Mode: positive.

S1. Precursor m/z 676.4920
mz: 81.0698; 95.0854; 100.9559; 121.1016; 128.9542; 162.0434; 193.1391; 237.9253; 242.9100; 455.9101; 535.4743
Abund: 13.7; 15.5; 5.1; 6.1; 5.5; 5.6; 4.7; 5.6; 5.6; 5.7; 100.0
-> [M+H]+ of PE 31:1, C36H70NO8P (rule-based lipid annotation). tR 8.1 min.
Fragment ions: 121.1016: C9H13+ | 95.0854: C7H11+ | 81.0698: C6H9+

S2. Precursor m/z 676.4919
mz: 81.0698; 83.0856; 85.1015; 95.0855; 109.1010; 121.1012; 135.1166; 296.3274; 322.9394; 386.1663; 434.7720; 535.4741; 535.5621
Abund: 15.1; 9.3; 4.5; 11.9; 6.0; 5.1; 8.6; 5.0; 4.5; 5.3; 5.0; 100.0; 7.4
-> phosphatidylethanolamine; PE 31:1; C36H70NO8P; [M+H]+. tR 8.1 min.
Fragment ions: 135.1166: C10H15+ | 121.1012: C9H13+ | 109.1010: C8H13+ | 95.0855: C7H11+ | 85.1015: C6H13+ | 83.0856: C6H11+ | 81.0698: C6H9+

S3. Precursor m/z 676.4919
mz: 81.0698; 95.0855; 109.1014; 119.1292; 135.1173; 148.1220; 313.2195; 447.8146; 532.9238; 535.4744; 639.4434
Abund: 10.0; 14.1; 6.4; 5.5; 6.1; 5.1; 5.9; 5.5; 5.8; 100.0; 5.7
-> Level 3: PE 31:1 | C36H70NO8P | [M+H]+. Sum composition; the individual chains are not resolved. tR 8.2 min.
Fragment ions: 135.1173: C10H15+ | 109.1014: C8H13+ | 95.0855: C7H11+ | 81.0698: C6H9+

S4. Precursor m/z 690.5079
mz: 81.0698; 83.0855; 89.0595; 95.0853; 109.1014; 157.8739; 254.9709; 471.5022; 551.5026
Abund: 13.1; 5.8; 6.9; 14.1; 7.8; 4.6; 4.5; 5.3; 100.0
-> Ion formula C37H73NO8P+; adduct and structure open. Likely class: Glycerophospholipids. tR 8.2 min.
Fragment ions: 551.5026: C35H67O4+ | 109.1014: C8H13+ | 95.0853: C7H11+ | 83.0855: C6H11+ | 81.0698: C6H9+

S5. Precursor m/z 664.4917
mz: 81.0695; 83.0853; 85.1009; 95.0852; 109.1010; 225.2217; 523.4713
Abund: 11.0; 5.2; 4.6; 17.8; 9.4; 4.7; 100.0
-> Level 3: PE 30:0 | C35H70NO8P | [M+H]+. Sum composition; the individual chains are not resolved. tR 8.3 min.
Fragment ions: 523.4713: C33H63O4+ | 225.2217: C15H29O+ | 109.1010: C8H13+ | 95.0852: C7H11+ | 85.1009: C6H13+ | 83.0853: C6H11+ | 81.0695: C6H9+

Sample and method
MS platform: Orbitrap ID-X
Run type: blank
Method: Orbitrap ID-X LC-MS/MS
Dataset: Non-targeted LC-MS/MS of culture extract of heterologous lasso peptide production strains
